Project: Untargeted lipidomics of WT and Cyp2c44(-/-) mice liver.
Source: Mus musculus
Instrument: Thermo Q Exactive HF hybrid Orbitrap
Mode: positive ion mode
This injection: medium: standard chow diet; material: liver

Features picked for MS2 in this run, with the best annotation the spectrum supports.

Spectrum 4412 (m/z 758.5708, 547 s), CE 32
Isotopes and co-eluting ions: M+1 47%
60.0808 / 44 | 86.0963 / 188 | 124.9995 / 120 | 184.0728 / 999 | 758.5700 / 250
PC 34:2, C42H80NO8P, [M+H]+; phosphatidylcholine by its class-specific fragments. Sum composition; the individual chains are not resolved.
Peak formulas, by exact mass: m/z 758.5700 precursor; m/z 184.0728 C5H15NO4P+; m/z 124.9995 C2H6O4P+; m/z 86.0963 C5H12N+; m/z 60.0808 C3H10N+

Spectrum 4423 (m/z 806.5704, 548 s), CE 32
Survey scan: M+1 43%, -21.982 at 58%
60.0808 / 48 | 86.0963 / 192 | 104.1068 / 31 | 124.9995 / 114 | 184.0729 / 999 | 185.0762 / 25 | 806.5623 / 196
phosphatidylcholine; PC 38:6; C46H80NO8P; [M+H]+. Only the total of carbons and double bonds is known.
Peak formulas, by exact mass: m/z 806.5623 precursor; m/z 184.0729 C5H15NO4P+; m/z 124.9995 C2H6O4P+; m/z 86.0963 C5H12N+; m/z 60.0808 C3H10N+

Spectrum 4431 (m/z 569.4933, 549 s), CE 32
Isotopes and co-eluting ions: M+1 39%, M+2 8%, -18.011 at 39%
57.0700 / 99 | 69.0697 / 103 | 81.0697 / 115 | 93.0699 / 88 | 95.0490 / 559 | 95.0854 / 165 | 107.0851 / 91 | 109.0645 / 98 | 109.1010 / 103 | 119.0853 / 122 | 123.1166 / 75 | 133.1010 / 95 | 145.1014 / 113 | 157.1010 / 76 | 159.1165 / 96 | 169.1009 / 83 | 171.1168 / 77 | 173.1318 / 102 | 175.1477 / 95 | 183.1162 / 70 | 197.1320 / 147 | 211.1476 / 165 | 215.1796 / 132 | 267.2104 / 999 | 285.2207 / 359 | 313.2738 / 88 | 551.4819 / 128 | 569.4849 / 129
Best ion formula, uncertain: C38H65O3+.
Peak formulas, by exact mass: m/z 551.4819 C38H63O2+ loss of H2O; m/z 313.2738 C19H37O3+; m/z 285.2207 C20H29O+; m/z 267.2104 C20H27+; m/z 215.1796 C16H23+; m/z 211.1476 C16H19+; m/z 197.1320 C15H17+; m/z 183.1162 C14H15+; m/z 175.1477 C13H19+; m/z 173.1318 C13H17+; m/z 171.1168 C13H15+; m/z 169.1009 C13H13+; m/z 159.1165 C12H15+; m/z 157.1010 C12H13+; m/z 145.1014 C11H13+; m/z 133.1010 C10H13+; m/z 119.0853 C9H11+; m/z 109.1010 C8H13+; m/z 109.0645 C7H9O+; m/z 107.0851 C8H11+; m/z 95.0854 C7H11+; m/z 95.0490 C6H7O+; m/z 93.0699 C7H9+; m/z 81.0697 C6H9+; m/z 69.0697 C5H9+; m/z 57.0700 C4H9+

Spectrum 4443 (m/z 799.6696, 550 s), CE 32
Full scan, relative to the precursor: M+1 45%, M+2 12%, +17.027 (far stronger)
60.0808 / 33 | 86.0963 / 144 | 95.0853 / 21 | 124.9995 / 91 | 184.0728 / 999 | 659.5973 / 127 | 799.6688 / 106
sphingomyelin; SM 41:2;O2; C46H91N2O6P; [M+H]+. Sum composition; the individual chains are not resolved.
Peak formulas, by exact mass: m/z 799.6688 precursor; m/z 184.0728 C5H15NO4P+; m/z 124.9995 C2H6O4P+; m/z 86.0963 C5H12N+

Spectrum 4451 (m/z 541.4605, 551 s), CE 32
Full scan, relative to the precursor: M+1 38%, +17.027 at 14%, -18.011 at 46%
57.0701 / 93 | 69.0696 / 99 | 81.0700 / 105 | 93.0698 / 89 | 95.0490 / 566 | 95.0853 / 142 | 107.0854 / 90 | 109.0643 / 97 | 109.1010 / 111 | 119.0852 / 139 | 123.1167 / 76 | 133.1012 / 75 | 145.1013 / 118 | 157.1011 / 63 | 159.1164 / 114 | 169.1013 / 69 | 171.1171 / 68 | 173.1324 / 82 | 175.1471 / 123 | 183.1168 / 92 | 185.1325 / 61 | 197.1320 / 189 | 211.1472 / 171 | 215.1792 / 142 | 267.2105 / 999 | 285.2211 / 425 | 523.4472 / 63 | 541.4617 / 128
Composition C36H61O3+; not identified further.
Peak formulas, by exact mass: m/z 541.4617 precursor; m/z 523.4472 C36H59O2+ loss of H2O; m/z 285.2211 C20H29O+; m/z 267.2105 C20H27+; m/z 215.1792 C16H23+; m/z 211.1472 C16H19+; m/z 197.1320 C15H17+; m/z 185.1325 C14H17+; m/z 183.1168 C14H15+; m/z 175.1471 C13H19+; m/z 173.1324 C13H17+; m/z 171.1171 C13H15+; m/z 169.1013 C13H13+; m/z 159.1164 C12H15+; m/z 157.1011 C12H13+; m/z 145.1013 C11H13+; m/z 133.1012 C10H13+; m/z 119.0852 C9H11+; m/z 109.1010 C8H13+; m/z 109.0643 C7H9O+; m/z 107.0854 C8H11+; m/z 95.0853 C7H11+; m/z 95.0490 C6H7O+; m/z 93.0698 C7H9+; m/z 81.0700 C6H9+; m/z 69.0696 C5H9+; m/z 57.0701 C4H9+
Ranked candidates for C36H60O3 [M+H]+: CCCCCCCCCCCCCCCC(=O)OCC=C(C)C=CC=C(C)C=CC12OC1(C)CCCC2(C)C, p=16%; not listed, p=84%

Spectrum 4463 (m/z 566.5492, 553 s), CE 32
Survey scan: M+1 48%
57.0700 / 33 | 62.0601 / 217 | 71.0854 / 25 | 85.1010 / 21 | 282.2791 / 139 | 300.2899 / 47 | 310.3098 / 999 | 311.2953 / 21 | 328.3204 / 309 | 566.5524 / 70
Likely formula C36H71NO3 ([M+H]+, ion C36H72NO3+). Likely class: Fatty Acyls.
Peak formulas, by exact mass: m/z 566.5524 precursor; m/z 328.3204 C20H42NO2+; m/z 310.3098 C20H40NO+; m/z 300.2899 C18H38NO2+; m/z 282.2791 C18H36NO+; m/z 62.0601 C2H8NO+
Ranked candidates for C36H71NO3 [M+H]+: N-hexadecanoyl-N-(2-hydroxyethyl)octadecanamide, CCCCCCCCCCCCCCCCCC(=O)N(CCO)C(=O)CCCCCCCCCCCCCCC, p=6%; CCCCCCCCCCCCCCCCCC(=O)NCCOC(=O)CCCCCCCCCCCCCCC (in silico), p=3%; CCCCCCCCCCCCCCCCCC(=O)OCCNC(=O)CCCCCCCCCCCCCCC (in silico), p=3%; not listed, p=88%

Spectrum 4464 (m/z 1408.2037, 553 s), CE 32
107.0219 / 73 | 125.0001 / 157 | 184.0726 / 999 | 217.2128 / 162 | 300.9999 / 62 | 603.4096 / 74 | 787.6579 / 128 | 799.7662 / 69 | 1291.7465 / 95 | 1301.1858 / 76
Unassigned.

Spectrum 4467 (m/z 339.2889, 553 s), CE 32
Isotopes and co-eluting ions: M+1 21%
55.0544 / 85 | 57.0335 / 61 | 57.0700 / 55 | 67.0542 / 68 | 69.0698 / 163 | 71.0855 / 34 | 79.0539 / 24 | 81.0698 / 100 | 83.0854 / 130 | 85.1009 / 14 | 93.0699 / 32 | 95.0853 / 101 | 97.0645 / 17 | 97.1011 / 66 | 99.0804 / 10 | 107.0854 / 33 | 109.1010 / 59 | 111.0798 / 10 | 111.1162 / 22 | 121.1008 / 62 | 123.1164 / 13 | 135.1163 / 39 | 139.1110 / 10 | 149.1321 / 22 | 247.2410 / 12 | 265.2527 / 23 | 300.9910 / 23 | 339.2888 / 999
Composition C21H39O3+; not identified further. Likely class: Glycerolipids. Possibly formed in the source.
Peak formulas, by exact mass: m/z 339.2888 precursor; m/z 265.2527 C18H33O+ loss of C3H6O2; m/z 247.2410 C18H31+ loss of C3H8O3; m/z 149.1321 C11H17+; m/z 139.1110 C9H15O+; m/z 135.1163 C10H15+; m/z 111.1162 C8H15+; m/z 111.0798 C7H11O+; m/z 109.1010 C8H13+; m/z 107.0854 C8H11+; m/z 99.0804 C6H11O+; m/z 97.1011 C7H13+; m/z 97.0645 C6H9O+; m/z 95.0853 C7H11+; m/z 93.0699 C7H9+; m/z 85.1009 C6H13+; m/z 83.0854 C6H11+; m/z 81.0698 C6H9+; m/z 79.0539 C6H7+; m/z 71.0855 C5H11+; m/z 69.0698 C5H9+; m/z 67.0542 C5H7+; m/z 57.0700 C4H9+; m/z 57.0335 C3H5O+; m/z 55.0544 C4H7+

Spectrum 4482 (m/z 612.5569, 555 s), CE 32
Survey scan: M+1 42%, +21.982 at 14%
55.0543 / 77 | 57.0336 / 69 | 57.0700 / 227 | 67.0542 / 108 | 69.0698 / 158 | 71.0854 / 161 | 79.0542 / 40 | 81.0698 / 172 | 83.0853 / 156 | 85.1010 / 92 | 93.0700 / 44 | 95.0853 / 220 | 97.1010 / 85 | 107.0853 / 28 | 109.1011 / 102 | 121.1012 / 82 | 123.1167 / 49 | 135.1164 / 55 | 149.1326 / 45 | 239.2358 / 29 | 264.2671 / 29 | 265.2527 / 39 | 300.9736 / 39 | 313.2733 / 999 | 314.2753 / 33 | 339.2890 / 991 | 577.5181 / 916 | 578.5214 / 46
DG 16:0_18:1, C37H70O5, [M+NH4]+; diacylglycerol by its class-specific fragments. Chain lengths come from the fragments; sn-positions and double-bond positions are open.
Peak formulas, by exact mass: m/z 577.5181 C37H69O4+ loss of H2O + NH3; m/z 339.2890 C21H39O3+; m/z 313.2733 C19H37O3+; m/z 149.1326 C11H17+; m/z 135.1164 C10H15+; m/z 109.1011 C8H13+; m/z 97.1010 C7H13+; m/z 95.0853 C7H11+; m/z 93.0700 C7H9+; m/z 85.1010 C6H13+; m/z 83.0853 C6H11+; m/z 81.0698 C6H9+; m/z 71.0854 C5H11+; m/z 69.0698 C5H9+; m/z 67.0542 C5H7+; m/z 57.0700 C4H9+; m/z 57.0336 C3H5O+; m/z 55.0543 C4H7+

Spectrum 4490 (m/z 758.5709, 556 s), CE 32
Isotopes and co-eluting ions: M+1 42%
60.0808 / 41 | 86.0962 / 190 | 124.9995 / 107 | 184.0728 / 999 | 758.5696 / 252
PC 34:2, C42H80NO8P, [M+H]+; phosphatidylcholine by its class-specific fragments.
Peak formulas, by exact mass: m/z 758.5696 precursor; m/z 184.0728 C5H15NO4P+; m/z 124.9995 C2H6O4P+; m/z 86.0962 C5H12N+; m/z 60.0808 C3H10N+

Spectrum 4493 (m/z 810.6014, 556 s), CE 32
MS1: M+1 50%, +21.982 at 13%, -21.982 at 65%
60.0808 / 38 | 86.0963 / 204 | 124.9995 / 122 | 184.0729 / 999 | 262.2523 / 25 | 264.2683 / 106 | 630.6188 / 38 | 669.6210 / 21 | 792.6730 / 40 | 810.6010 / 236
[M+H]+ of PC 38:4, C46H84NO8P (rule-based lipid annotation).
Peak formulas, by exact mass: m/z 810.6010 precursor; m/z 264.2683 C18H34N+; m/z 184.0729 C5H15NO4P+; m/z 124.9995 C2H6O4P+; m/z 86.0963 C5H12N+

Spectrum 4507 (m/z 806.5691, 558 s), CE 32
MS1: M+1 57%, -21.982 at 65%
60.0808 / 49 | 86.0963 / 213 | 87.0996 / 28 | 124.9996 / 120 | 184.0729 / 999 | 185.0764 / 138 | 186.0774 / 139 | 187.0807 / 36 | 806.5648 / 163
PC 38:6, C46H80NO8P, [M+H]+; phosphatidylcholine by its class-specific fragments.
Peak formulas, by exact mass: m/z 806.5648 precursor; m/z 184.0729 C5H15NO4P+; m/z 124.9996 C2H6O4P+; m/z 86.0963 C5H12N+; m/z 60.0808 C3H10N+

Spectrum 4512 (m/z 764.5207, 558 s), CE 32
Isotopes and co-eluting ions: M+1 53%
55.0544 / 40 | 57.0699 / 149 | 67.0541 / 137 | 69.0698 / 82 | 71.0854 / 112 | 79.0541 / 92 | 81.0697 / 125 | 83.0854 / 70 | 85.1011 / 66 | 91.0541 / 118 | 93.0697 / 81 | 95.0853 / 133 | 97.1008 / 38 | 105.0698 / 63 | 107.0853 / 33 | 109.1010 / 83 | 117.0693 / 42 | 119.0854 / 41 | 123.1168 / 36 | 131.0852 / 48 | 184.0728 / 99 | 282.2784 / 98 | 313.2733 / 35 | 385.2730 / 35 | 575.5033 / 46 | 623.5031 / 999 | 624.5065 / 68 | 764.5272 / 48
Composition C43H75NO8P+; not identified further. Likely class: Glycerophospholipids.
Peak formulas, by exact mass: m/z 764.5272 precursor; m/z 623.5031 C41H67O4+; m/z 575.5033 C37H67O4+; m/z 282.2784 C18H36NO+; m/z 184.0728 C5H15NO4P+; m/z 131.0852 C10H11+; m/z 119.0854 C9H11+; m/z 117.0693 C9H9+; m/z 109.1010 C8H13+; m/z 105.0698 C8H9+; m/z 95.0853 C7H11+; m/z 93.0697 C7H9+; m/z 91.0541 C7H7+; m/z 85.1011 C6H13+; m/z 83.0854 C6H11+; m/z 81.0697 C6H9+; m/z 79.0541 C6H7+; m/z 71.0854 C5H11+; m/z 69.0698 C5H9+; m/z 67.0541 C5H7+; m/z 57.0699 C4H9+; m/z 55.0544 C4H7+

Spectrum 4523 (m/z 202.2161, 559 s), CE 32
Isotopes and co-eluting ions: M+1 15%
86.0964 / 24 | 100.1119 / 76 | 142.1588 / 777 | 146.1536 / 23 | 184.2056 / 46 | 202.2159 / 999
Likely formula C12H27NO ([M+H]+, ion C12H28NO+).
Peak formulas, by exact mass: m/z 202.2159 precursor; m/z 184.2056 C12H26N+ loss of H2O; m/z 142.1588 C9H20N+ loss of C3H8O; m/z 100.1119 C6H14N+
Ranked candidates for C12H27NO [M+H]+: 4-(dibutylamino)butan-2-ol, CCCCN(CCCC)CCC(C)O (in silico), p=16%; not listed, p=84%

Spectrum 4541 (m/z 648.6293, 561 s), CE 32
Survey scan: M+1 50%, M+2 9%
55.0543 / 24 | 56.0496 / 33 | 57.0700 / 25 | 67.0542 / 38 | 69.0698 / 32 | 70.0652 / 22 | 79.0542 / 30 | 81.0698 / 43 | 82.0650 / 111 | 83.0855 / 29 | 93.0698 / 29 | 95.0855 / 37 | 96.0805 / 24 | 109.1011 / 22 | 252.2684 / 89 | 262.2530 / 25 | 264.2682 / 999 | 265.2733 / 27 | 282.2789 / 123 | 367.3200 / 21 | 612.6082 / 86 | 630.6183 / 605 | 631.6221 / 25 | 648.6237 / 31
[M+H]+ of Cer 18:1;O2/24:1, C42H81NO3 (rule-based lipid annotation).
Peak formulas, by exact mass: m/z 648.6237 precursor; m/z 630.6183 C42H80NO2+ loss of H2O; m/z 612.6082 C42H78NO+ loss of 2 H2O; m/z 282.2789 C18H36NO+; m/z 264.2682 C18H34N+; m/z 252.2684 C17H34N+; m/z 82.0650 C5H8N+; m/z 81.0698 C6H9+

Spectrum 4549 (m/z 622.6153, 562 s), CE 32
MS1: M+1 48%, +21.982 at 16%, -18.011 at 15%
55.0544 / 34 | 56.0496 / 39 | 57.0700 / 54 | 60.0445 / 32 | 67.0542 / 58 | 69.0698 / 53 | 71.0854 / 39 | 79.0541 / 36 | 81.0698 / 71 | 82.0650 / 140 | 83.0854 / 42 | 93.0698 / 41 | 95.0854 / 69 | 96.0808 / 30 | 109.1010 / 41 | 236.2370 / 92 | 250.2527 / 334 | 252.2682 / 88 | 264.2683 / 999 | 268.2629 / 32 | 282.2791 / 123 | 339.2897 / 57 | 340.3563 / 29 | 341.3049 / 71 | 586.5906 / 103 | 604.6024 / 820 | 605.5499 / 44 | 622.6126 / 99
[M+H]+ of Cer 40:1;O2, C40H79NO3 (rule-based lipid annotation).
Peak formulas, by exact mass: m/z 622.6126 precursor; m/z 604.6024 C40H78NO2+ loss of H2O; m/z 586.5906 C40H76NO+ loss of 2 H2O; m/z 341.3049 C21H41O3+; m/z 339.2897 C21H39O3+; m/z 282.2791 C18H36NO+; m/z 264.2683 C18H34N+; m/z 252.2682 C17H34N+; m/z 250.2527 C17H32N+; m/z 236.2370 C16H30N+; m/z 109.1010 C8H13+; m/z 95.0854 C7H11+; m/z 93.0698 C7H9+; m/z 83.0854 C6H11+; m/z 82.0650 C5H8N+; m/z 81.0698 C6H9+; m/z 69.0698 C5H9+; m/z 67.0542 C5H7+; m/z 57.0700 C4H9+

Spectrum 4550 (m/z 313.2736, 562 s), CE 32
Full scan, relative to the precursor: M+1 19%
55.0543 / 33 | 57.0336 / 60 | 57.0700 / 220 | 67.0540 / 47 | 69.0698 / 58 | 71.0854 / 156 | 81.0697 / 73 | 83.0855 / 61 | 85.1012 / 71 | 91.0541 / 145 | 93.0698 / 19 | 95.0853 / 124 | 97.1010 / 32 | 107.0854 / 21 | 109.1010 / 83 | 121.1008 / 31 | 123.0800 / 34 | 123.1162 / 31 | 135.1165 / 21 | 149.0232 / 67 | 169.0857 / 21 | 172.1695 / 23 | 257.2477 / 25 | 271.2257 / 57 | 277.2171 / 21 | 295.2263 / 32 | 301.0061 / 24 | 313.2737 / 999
Composition C19H37O3+; not identified further. Likely class: Glycerolipids. Possibly formed in the source.
Peak formulas, by exact mass: m/z 313.2737 precursor; m/z 271.2257 C16H31O3+ loss of C3H6; m/z 257.2477 C16H33O2+ loss of C3H4O; m/z 135.1165 C10H15+; m/z 109.1010 C8H13+; m/z 107.0854 C8H11+; m/z 97.1010 C7H13+; m/z 95.0853 C7H11+; m/z 93.0698 C7H9+; m/z 91.0541 C7H7+; m/z 85.1012 C6H13+; m/z 83.0855 C6H11+; m/z 81.0697 C6H9+; m/z 71.0854 C5H11+; m/z 69.0698 C5H9+; m/z 67.0540 C5H7+; m/z 57.0700 C4H9+; m/z 57.0336 C3H5O+; m/z 55.0543 C4H7+

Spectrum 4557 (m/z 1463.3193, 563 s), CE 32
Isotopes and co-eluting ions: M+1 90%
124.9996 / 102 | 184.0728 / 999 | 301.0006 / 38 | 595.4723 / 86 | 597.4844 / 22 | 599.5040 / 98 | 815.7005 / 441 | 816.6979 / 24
No confident match or formula.

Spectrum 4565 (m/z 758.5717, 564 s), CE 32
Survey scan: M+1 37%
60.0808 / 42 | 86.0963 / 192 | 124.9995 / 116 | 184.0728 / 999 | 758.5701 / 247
PC 34:2, C42H80NO8P, [M+H]+; phosphatidylcholine by its class-specific fragments.
Peak formulas, by exact mass: m/z 758.5701 precursor; m/z 184.0728 C5H15NO4P+; m/z 124.9995 C2H6O4P+; m/z 86.0963 C5H12N+; m/z 60.0808 C3H10N+

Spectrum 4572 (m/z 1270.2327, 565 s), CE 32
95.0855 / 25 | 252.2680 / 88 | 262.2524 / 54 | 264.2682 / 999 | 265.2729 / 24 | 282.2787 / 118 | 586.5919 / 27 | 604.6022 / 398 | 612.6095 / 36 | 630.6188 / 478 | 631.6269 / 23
No annotation.
